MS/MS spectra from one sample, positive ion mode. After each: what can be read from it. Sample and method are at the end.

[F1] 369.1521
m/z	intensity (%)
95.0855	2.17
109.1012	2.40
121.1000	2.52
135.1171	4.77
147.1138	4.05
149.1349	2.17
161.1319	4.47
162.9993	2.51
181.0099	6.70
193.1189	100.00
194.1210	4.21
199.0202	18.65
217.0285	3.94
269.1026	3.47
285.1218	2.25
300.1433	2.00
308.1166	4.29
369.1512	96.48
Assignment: Likely formula C16H26O8 ([M+Na]+, ion C16H26NaO8+). Retention time: 1136 s.
Peaks:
  m/z 135.1171 C10H15+
  m/z 161.1319 C12H17+
  m/z 181.0099 C6H6NaO5+
  m/z 193.1189 C10H18NaO2+
  m/z 199.0202 C6H8NaO6+
  m/z 369.1512 precursor

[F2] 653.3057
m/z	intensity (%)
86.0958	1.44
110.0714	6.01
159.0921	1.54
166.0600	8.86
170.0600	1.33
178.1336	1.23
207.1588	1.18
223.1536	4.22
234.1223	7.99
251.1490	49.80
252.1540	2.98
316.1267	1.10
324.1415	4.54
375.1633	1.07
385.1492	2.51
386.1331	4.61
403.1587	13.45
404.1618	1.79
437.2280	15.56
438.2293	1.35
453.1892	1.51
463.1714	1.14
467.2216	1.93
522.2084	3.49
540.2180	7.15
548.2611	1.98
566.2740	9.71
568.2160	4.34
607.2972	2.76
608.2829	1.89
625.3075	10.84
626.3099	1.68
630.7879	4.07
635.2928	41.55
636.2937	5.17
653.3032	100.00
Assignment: Likely formula C31H40N8O8 ([M+H]+, ion C31H41N8O8+). Class: Carboxylic acids and derivatives. Retention time: 1056 s.
Peaks:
  m/z 110.0714 C5H8N3+
  m/z 166.0600 C7H8N3O2+
  m/z 223.1536 C10H23O5+
  m/z 234.1223 C12H16N3O2+
  m/z 324.1415 C12H18N7O4+
  m/z 386.1331 C19H20N3O6+
  m/z 540.2180 C25H30N7O7+
  m/z 607.2972 C30H39N8O6+ loss of CH2O2
  m/z 625.3075 C30H41N8O7+ loss of CO
  m/z 635.2928 C31H39N8O7+ loss of H2O
  m/z 653.3032 precursor
Candidates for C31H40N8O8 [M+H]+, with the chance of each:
  0.11 CCC(C)C1NC(=O)C(Cc2cnc[nH]2)NC(=O)C(Cc2c[nH]c3ccccc23)NC(=O)C(CCC(=O)O)NC(=O)C(CO)NC1=O (in silico)
  0.05 CC(C)CC1NC(=O)C(Cc2cnc[nH]2)NC(=O)C(Cc2c[nH]c3ccccc23)NC(=O)C(CCC(=O)O)NC(=O)C(CO)NC1=O (in silico)
  0.84 something else

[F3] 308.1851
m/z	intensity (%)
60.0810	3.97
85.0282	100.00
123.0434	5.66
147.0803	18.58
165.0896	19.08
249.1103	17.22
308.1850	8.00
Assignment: Ion formula C17H26NO4+; adduct and structure open. Retention time: 1099 s.
Peaks:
  m/z 85.0282 C4H5O2+
  m/z 123.0434 C7H7O2+
  m/z 147.0803 C10H11O+
  m/z 249.1103 C14H17O4+ loss of C3H9N
  m/z 308.1850 precursor

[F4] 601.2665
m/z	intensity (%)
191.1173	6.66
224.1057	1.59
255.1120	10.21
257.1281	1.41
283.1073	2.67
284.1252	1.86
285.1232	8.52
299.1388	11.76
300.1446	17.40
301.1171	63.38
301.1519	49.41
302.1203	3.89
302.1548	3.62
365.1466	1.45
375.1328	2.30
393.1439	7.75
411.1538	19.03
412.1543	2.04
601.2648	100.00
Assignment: Likely formula C33H36N4O7 ([M+H]+, ion C33H37N4O7+). Retention time: 1139 s.
Peaks:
  m/z 191.1173 C11H15N2O+
  m/z 255.1120 C15H15N2O2+
  m/z 283.1073 C16H15N2O3+
  m/z 285.1232 C16H17N2O3+
  m/z 299.1388 C17H19N2O3+
  m/z 300.1446 C14H22NO6+
  m/z 301.1171 C16H17N2O4+
  m/z 301.1519 C14H23NO6+•
  m/z 393.1439 C22H21N2O5+
  m/z 411.1538 C22H23N2O6+
  m/z 601.2648 precursor

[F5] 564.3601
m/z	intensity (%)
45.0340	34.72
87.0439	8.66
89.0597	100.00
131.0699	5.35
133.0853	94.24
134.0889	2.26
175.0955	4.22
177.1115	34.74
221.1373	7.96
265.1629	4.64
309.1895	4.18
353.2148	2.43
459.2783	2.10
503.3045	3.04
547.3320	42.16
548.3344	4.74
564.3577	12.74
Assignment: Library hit: dodecaethylene glycol; C24H50O13; [M+NH4]+; OCCOCCOCCOCCOCCOCCOCCOCCOCCOCCOCCOCCO. Class: Organooxygen compounds. Retention time: 1099 s.
Peaks:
  m/z 87.0439 C4H7O2+
  m/z 89.0597 C4H9O2+ from *CCOCCO
  m/z 131.0699 C6H11O3+
  m/z 133.0853 C6H13O3+ from *CCOCCOCCO
  m/z 175.0955 C8H15O4+
  m/z 177.1115 C8H17O4+ from *CCOCCOCCOCCO
  m/z 221.1373 C10H21O5+ from *CCOCCOCCOCCOCCO
  m/z 265.1629 C12H25O6+ from *CCOCCOCCOCCOCCOCCO
  m/z 309.1895 C14H29O7+ from *CCOCCOCCOCCOCCOCCOCCO
  m/z 503.3045 C22H47O12+ from *OCCOCCOCCOCCOCCOCCOCCOCCOCCOCCOCCO
  m/z 547.3320 C24H51O13+ loss of NH3
  m/z 564.3577 precursor

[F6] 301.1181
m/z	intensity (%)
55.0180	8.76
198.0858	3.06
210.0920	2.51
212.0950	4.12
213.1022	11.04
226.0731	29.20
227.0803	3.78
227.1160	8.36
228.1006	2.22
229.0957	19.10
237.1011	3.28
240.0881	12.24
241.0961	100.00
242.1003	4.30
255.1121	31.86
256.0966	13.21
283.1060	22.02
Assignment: Likely formula C16H16N2O4 ([M+H]+, ion C16H17N2O4+). Retention time: 1080 s.
Peaks:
  m/z 55.0180 C3H3O+
  m/z 213.1022 C13H13N2O+ loss of C3H4O3
  m/z 226.0731 C13H10N2O2+•
  m/z 229.0957 C13H13N2O2+ loss of C3H4O2
  m/z 240.0881 C14H12N2O2+•
  m/z 241.0961 C14H13N2O2+ loss of C2H4O2
  m/z 255.1121 C15H15N2O2+ loss of CH2O2
  m/z 256.0966 C15H14NO3+ loss of CH3NO
  m/z 283.1060 C16H15N2O3+ loss of H2O

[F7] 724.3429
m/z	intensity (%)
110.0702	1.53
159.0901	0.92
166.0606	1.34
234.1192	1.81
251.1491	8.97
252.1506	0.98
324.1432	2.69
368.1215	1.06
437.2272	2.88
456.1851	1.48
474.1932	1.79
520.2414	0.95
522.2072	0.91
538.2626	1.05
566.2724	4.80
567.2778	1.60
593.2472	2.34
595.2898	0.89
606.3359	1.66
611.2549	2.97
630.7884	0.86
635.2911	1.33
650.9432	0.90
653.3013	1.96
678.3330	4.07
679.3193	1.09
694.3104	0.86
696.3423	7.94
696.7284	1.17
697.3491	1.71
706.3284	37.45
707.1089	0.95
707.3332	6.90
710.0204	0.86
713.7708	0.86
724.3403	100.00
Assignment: Likely formula C34H45N9O9 ([M+H]+, ion C34H46N9O9+). Retention time: 1060 s.
Peaks:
  m/z 110.0702 C5H8N3+
  m/z 234.1192 C7H16N5O4+
  m/z 474.1932 C17H28N7O9+
  m/z 611.2549 C28H35N8O8+
  m/z 653.3013 C31H41N8O8+ loss of C3H5NO
  m/z 678.3330 C33H44N9O7+ loss of CH2O2
  m/z 696.3423 C33H46N9O8+ loss of CO
  m/z 706.3284 C34H44N9O8+ loss of H2O
  m/z 724.3403 precursor
Candidates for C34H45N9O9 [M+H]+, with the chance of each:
  0.06 CCC(C)C1NC(=O)C(Cc2cnc[nH]2)NC(=O)C(Cc2c[nH]c3ccccc23)NC(=O)C(CCC(=O)O)NC(=O)C(CO)NC(=O)C(C)NC1=O (in silico)
  0.04 CC(C)CC1NC(=O)C(C)NC(=O)C(CO)NC(=O)C(CCC(=O)O)NC(=O)C(Cc2c[nH]c3ccccc23)NC(=O)C(Cc2cnc[nH]2)NC1=O (in silico)
  0.90 something else

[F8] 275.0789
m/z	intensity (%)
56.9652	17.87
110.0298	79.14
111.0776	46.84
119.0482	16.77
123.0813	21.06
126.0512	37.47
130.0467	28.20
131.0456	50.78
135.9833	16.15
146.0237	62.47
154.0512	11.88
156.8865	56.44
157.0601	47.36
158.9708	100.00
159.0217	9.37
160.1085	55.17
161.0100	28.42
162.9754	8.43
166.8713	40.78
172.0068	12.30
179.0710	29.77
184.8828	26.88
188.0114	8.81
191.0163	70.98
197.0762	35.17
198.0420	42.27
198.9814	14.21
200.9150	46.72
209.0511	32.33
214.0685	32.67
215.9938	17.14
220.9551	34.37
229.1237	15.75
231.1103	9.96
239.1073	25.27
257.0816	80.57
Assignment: No confident match or formula. Retention time: 1093 s.

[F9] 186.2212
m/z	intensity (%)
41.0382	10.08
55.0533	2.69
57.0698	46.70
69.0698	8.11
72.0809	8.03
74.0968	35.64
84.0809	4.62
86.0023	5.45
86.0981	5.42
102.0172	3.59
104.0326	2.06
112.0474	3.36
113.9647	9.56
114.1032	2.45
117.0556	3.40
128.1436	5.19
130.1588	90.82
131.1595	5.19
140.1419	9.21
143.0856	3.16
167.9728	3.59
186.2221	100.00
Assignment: Ion formula C12H28N+; adduct and structure open. Retention time: 1132 s.
Peaks:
  m/z 41.0382 C3H5+
  m/z 57.0698 C4H9+
  m/z 69.0698 C5H9+
  m/z 72.0809 C4H10N+
  m/z 74.0968 C4H12N+
  m/z 128.1436 C8H18N+ loss of C4H10
  m/z 130.1588 C8H20N+ loss of C4H8
  m/z 186.2221 precursor

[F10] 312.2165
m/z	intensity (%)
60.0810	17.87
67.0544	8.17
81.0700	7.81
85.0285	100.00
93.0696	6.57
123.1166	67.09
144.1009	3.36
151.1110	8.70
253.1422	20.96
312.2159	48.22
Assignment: acylcarnitine; CAR 10:2; C17H29NO4; [M+H]+. Retention time: 1083 s.
Peaks:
  m/z 60.0810 C3H10N+
  m/z 67.0544 C5H7+
  m/z 81.0700 C6H9+
  m/z 85.0285 C4H5O2+
  m/z 93.0696 C7H9+
  m/z 123.1166 C9H15+
  m/z 151.1110 C10H15O+
  m/z 253.1422 C14H21O4+ loss of C3H9N
  m/z 312.2159 precursor

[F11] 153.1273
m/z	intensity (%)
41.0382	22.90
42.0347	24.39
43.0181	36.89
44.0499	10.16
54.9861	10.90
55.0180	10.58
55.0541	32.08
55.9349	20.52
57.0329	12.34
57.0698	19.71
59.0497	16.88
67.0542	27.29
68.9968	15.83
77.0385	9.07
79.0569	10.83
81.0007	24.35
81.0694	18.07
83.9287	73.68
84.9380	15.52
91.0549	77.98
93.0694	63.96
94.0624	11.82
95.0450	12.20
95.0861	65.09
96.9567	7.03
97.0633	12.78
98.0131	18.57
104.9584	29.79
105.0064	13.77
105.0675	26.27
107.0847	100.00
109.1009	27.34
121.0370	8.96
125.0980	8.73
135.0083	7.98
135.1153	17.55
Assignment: Ion formula C10H17O+; adduct and structure open. Retention time: 1142 s.
Peaks:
  m/z 41.0382 C3H5+
  m/z 43.0181 C2H3O+
  m/z 55.0180 C3H3O+ loss of C7H14
  m/z 55.0541 C4H7+ loss of C6H10O
  m/z 57.0329 C3H5O+ loss of C7H12
  m/z 57.0698 C4H9+ loss of C6H8O
  m/z 59.0497 C3H7O+ loss of C7H10
  m/z 67.0542 C5H7+ loss of C5H10O
  m/z 77.0385 C6H5+ loss of C4H12O
  m/z 81.0694 C6H9+ loss of C4H8O
  m/z 91.0549 C7H7+ loss of C3H10O
  m/z 93.0694 C7H9+ loss of C3H8O
  m/z 95.0861 C7H11+ loss of C3H6O
  m/z 107.0847 C8H11+ loss of C2H6O
  m/z 109.1009 C8H13+ loss of C2H4O

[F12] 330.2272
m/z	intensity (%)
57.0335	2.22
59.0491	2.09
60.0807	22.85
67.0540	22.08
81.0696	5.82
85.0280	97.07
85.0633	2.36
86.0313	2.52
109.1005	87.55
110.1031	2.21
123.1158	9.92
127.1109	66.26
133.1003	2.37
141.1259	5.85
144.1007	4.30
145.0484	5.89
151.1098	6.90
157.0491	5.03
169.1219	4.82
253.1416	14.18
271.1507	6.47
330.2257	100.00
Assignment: Lipid: CAR 10:1;O (C17H31NO5, [M+H]+). Retention time: 1085 s.
Peaks:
  m/z 60.0807 C3H10N+
  m/z 67.0540 C5H7+
  m/z 81.0696 C6H9+
  m/z 85.0280 C4H5O2+
  m/z 109.1005 C8H13+
  m/z 123.1158 C9H15+
  m/z 127.1109 C8H15O+
  m/z 144.1007 C7H14NO2+
  m/z 145.0484 C6H9O4+
  m/z 157.0491 C7H9O4+
  m/z 169.1219 C10H17O2+
  m/z 330.2257 precursor

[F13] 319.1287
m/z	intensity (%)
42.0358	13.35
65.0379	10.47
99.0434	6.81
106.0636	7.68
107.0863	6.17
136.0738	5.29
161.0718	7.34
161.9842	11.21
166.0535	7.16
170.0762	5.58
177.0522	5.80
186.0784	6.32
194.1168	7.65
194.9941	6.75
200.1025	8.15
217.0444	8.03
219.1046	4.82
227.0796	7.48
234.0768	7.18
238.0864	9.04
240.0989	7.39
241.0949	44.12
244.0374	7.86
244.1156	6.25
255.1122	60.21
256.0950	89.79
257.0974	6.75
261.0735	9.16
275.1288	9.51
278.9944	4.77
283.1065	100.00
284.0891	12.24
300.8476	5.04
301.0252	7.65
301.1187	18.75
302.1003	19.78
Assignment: Ion formula C16H19N2O5+; adduct and structure open. Retention time: 1126 s.
Peaks:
  m/z 65.0379 C5H5+
  m/z 99.0434 C5H7O2+
  m/z 107.0863 C8H11+
  m/z 194.1168 C11H16NO2+
  m/z 238.0864 C15H12NO2+ loss of CH7NO3
  m/z 241.0949 C11H15NO5+•
  m/z 255.1122 C15H15N2O2+ loss of CH2O2 + H2O
  m/z 256.0950 C15H14NO3+ loss of CH5NO2
  m/z 283.1065 C16H15N2O3+ loss of 2 H2O
  m/z 301.1187 C16H17N2O4+ loss of H2O
  m/z 302.1003 C16H16NO5+ loss of NH3
Candidates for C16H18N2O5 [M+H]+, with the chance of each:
  0.08 C=CC1=C(C)C(=O)NC1(O)C=C1NC(=O)C(CCC(=O)O)=C1C
  0.06 C=CC1=C(C)C(O)(C=C2NC(=O)C(CCC(=O)O)=C2C)NC1=O
  0.86 something else

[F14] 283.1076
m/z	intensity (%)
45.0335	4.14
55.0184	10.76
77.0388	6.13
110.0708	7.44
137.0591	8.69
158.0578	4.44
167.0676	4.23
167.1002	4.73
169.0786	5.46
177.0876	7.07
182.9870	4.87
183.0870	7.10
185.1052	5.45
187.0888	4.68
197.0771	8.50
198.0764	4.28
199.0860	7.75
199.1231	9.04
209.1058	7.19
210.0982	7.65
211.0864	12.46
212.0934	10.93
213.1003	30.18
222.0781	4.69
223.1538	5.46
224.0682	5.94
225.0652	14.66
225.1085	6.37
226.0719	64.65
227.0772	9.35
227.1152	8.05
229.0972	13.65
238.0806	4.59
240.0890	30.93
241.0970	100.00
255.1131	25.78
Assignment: Ion formula C16H15N2O3+; adduct and structure open. Possibly formed in the source. Retention time: 1083 s.
Peaks:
  m/z 45.0335 C2H5O+
  m/z 55.0184 C3H3O+
  m/z 77.0388 C6H5+
  m/z 137.0591 C8H9O2+
  m/z 199.0860 C12H11N2O+ loss of C4H4O2
  m/z 199.1231 C13H15N2+ loss of C3O3
  m/z 209.1058 C14H13N2+ loss of C2H2O3
  m/z 211.0864 C13H11N2O+ loss of C3H4O2
  m/z 212.0934 C13H12N2O+•
  m/z 225.0652 C13H9N2O2+ loss of C3H6O
  m/z 229.0972 C13H13N2O2+ loss of C3H2O
  m/z 240.0890 C14H12N2O2+•
  m/z 241.0970 C14H13N2O2+ loss of C2H2O
  m/z 255.1131 C15H15N2O2+ loss of CO

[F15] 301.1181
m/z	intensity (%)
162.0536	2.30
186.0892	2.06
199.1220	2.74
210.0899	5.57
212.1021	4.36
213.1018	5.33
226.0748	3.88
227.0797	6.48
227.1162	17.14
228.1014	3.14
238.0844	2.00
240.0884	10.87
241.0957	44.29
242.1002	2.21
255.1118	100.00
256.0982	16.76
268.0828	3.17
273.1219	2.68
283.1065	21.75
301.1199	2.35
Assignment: Likely formula C16H16N2O4 ([M+H]+, ion C16H17N2O4+). Retention time: 1118 s.
Peaks:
  m/z 210.0899 C14H12NO+ loss of C2H5NO3
  m/z 213.1018 C13H13N2O+ loss of C3H4O3
  m/z 227.1162 C14H15N2O+ loss of C2H2O3
  m/z 240.0884 C14H12N2O2+•
  m/z 241.0957 C14H13N2O2+ loss of C2H4O2
  m/z 255.1118 C15H15N2O2+ loss of CH2O2
  m/z 283.1065 C16H15N2O3+ loss of H2O
  m/z 301.1199 precursor

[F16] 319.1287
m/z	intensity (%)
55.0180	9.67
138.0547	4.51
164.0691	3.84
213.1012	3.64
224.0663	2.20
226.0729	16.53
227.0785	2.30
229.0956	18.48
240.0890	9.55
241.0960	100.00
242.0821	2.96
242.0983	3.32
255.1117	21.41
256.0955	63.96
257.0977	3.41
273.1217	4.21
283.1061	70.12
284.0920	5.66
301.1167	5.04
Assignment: Likely formula C16H18N2O5 ([M+H]+, ion C16H19N2O5+). Retention time: 1081 s.
Peaks:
  m/z 55.0180 C3H3O+
  m/z 138.0547 C7H8NO2+
  m/z 226.0729 C13H10N2O2+•
  m/z 229.0956 C13H13N2O2+ loss of C3H6O3
  m/z 241.0960 C14H13N2O2+ loss of C2H6O3
  m/z 255.1117 C15H15N2O2+ loss of CH2O2 + H2O
  m/z 256.0955 C15H14NO3+ loss of CH5NO2
  m/z 273.1217 C15H17N2O3+ loss of CH2O2
  m/z 283.1061 C16H15N2O3+ loss of 2 H2O
  m/z 284.0920 C16H14NO4+ loss of H2O + NH3
  m/z 301.1167 C16H17N2O4+ loss of H2O
Candidates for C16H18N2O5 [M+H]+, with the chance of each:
  0.19 C=CC1=C(C)C(=O)NC1(O)C=C1NC(=O)C(CCC(=O)O)=C1C
  0.08 C=CC1=C(C)C(=O)NC1=CC1(O)NC(=O)C(CCC(=O)O)=C1C
  0.06 C=CC1=C(C)C(O)(C=C2NC(=O)C(CCC(=O)O)=C2C)NC1=O
  0.67 something else

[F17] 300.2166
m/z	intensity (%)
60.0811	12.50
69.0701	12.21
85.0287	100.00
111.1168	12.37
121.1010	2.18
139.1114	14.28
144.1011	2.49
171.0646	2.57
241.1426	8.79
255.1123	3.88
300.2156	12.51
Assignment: Fragments are those of a acylcarnitine. Mass fits CAR 9:1, C16H29NO4, as [M+H]+. Retention time: 1124 s.
Peaks:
  m/z 60.0811 C3H10N+
  m/z 69.0701 C5H9+
  m/z 85.0287 C4H5O2+
  m/z 111.1168 C8H15+
  m/z 139.1114 C9H15O+
  m/z 241.1426 C13H21O4+ loss of C3H9N
  m/z 300.2156 precursor

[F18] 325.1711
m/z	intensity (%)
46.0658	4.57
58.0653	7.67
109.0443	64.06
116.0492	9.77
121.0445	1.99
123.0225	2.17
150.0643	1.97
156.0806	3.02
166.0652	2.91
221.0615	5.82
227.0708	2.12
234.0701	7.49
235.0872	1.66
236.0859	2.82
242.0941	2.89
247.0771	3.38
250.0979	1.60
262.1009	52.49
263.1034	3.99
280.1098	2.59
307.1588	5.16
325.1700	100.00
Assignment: [M+H]+ of Citalopram (C20H21FN2O); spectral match. CN(C)CCCC1(c2ccc(F)cc2)OCc2cc(C#N)ccc21. (Benzenoids / Benzene and substituted derivatives). Retention time: 1122 s.
Peaks:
  m/z 58.0653 C3H8N+ dimethyliminium
  m/z 109.0443 C7H6F+ fluorobenzyl
  m/z 116.0492 C8H6N+
  m/z 235.0872 C15H11N2O+ loss of C5H11F
  m/z 236.0859 C16H11FN+ loss of C4H11NO
  m/z 262.1009 C18H13FN+ loss of C2H9NO
  m/z 307.1588 C20H20FN2+ loss of H2O
  m/z 325.1700 precursor

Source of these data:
Sample origin: Homo sapiens
Instrument: 6545 Q-TOF LC/MS
Project: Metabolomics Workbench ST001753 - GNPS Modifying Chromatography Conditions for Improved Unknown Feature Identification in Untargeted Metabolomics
